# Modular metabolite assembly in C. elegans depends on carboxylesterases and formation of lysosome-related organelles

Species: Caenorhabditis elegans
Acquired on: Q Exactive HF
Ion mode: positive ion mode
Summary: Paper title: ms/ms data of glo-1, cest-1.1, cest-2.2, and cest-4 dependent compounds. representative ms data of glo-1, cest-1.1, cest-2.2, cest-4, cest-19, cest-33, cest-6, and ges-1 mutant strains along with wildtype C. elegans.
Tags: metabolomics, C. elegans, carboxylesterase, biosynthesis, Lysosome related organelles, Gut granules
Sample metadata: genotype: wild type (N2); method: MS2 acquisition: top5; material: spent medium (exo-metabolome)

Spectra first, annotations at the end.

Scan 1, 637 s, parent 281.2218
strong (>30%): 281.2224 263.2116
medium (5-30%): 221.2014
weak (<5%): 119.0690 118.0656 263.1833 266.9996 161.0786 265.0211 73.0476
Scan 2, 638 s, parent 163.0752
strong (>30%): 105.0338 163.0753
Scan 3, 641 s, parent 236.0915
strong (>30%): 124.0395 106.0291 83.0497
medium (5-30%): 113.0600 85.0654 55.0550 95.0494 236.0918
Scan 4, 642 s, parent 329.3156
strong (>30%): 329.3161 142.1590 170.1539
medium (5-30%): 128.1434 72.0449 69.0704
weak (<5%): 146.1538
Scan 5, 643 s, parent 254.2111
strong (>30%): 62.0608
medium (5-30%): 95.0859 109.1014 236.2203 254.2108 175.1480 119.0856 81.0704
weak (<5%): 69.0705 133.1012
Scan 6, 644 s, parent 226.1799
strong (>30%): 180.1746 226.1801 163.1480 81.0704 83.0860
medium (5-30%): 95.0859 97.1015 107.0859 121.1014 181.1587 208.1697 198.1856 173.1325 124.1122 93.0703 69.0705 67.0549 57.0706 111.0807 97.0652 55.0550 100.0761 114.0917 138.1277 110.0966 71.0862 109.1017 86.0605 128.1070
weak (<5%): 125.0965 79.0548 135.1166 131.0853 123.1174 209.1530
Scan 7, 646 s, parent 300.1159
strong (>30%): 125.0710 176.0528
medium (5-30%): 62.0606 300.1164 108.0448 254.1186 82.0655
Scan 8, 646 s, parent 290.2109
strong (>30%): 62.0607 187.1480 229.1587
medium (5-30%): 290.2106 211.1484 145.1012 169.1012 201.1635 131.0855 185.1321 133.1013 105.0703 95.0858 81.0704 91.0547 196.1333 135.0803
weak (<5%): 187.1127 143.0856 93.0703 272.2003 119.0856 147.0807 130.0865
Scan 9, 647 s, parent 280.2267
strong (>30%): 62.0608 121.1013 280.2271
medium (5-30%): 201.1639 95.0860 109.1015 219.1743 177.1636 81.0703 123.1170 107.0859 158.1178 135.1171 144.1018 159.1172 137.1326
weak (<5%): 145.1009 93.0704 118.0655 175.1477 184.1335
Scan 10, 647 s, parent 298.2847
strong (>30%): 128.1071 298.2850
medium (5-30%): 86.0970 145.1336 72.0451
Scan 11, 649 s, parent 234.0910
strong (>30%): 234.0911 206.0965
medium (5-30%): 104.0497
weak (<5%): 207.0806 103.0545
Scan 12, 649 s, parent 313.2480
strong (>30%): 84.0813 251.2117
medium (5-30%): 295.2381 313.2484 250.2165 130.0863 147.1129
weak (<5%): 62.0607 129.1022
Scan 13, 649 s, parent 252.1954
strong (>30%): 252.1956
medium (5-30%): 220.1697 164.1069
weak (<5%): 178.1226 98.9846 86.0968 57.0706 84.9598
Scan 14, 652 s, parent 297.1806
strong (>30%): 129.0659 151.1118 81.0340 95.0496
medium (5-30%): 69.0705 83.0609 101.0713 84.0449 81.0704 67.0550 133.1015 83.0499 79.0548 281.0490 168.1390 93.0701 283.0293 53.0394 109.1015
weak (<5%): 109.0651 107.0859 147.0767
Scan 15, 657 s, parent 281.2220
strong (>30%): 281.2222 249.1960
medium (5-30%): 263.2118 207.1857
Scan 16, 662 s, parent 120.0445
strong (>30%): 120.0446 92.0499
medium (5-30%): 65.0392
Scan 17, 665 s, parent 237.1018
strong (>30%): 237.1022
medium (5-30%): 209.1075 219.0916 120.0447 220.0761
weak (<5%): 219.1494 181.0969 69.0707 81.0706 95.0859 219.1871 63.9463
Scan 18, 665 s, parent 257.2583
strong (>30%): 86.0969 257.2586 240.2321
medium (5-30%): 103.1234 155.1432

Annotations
1 (281.2218): The ion is C16H29N2O2+.
2 (163.0752): The ion is C10H11O2+.
3 (236.0915): The ion is C12H14NO4+.
4 (329.3156): Likely formula C19H40N2O2 ([M+H]+, ion C19H41N2O2+). (p = 0.97)
5 (254.2111): NAE 13:2, C15H27NO2, [M+H]+; N-acylethanolamine by its class-specific fragments.
6 (226.1799): The ion is C13H24NO2+.
Possible structures (probability): 13-amino-13-oxotridecanoic acid, NC(=O)CCCCCCCCCCCC(=O)O as [M+H-H2O]+ (in silico) 9% | azacyclotetradecane-2,14-dione, O=C1CCCCCCCCCCCC(=O)N1 as [M+H]+ 3% | 12-(methylamino)-12-oxododecanoic acid, CNC(=O)CCCCCCCCCCC(=O)O as [M+H-H2O]+ 3% | none of these 85%
7 (300.1159): Fragment formulas: 176.0528 C10H10NS+, 125.0710 C6H9N2O+, 108.0448 C6H6NO+, 82.0655 C5H8N+, 62.0606 C2H8NO+. Ion formula probably C16H18N3OS+. (p = 0.67)
8 (290.2109): Main product ions: 229.1587 C16H21O+, 211.1484 C16H19+, 187.1480 C14H19+, 62.0607 C2H8NO+. The ion is C18H28NO2+. (p = 0.99)
9 (280.2267): Fragment formulas: 201.1639 C15H21+, 121.1013 C9H13+, 95.0860 C7H11+, 62.0608 C2H8NO+. N-acylethanolamine; NAE 15:3; C17H29NO2; [M+H]+.
10 (298.2847): Level 4: C17H35N3O | [M+H]+.
11 (234.0910): Assigned ions: 206.0965 C15H12N+, 104.0497 C7H6N+. The ion is C16H12NO+. (p = 0.99)
12 (313.2480): The ion is C17H33N2O3+. Class: Carboxylic acids and derivatives.
13 (252.1954): Peaks explained: 220.1697 C14H22NO+, 164.1069 C10H14NO+. The ion is C15H26NO2+. (p = 1.00)
14 (297.1806): Likely formula C15H24N2O4 ([M+H]+, ion C15H25N2O4+). Class: Carboxylic acids and derivatives. (p = 0.98)
15 (281.2220): The ion is C16H29N2O2+.
16 (120.0445): Fragment formulas: 92.0499 C6H6N+, 65.0392 C5H5+. The ion is C7H6NO+. Possibly formed in the source. (p = 1.00)
17 (237.1018): Fragment formulas: 219.0916 C15H11N2+, 209.1075 C14H13N2+. Likely formula C15H12N2O ([M+H]+, ion C15H13N2O+). Class: Benzene and substituted derivatives. (p = 0.93).
Possible structures for C15H12N2O [M+H]+ (probability): C#Cc1ccccc1NC(=O)c1ccc(N)cc1 (in silico) 21% | 5,5a,10,10a-tetrahydroindolo[3,2-b]quinolin-11-one, O=C1c2ccccc2NC2c3ccccc3NC12 3% | none of these 76%
18 (257.2583): [M+H]+ of C15H32N2O; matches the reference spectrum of CCCCCCCCCC(=O)NCCCCCN.
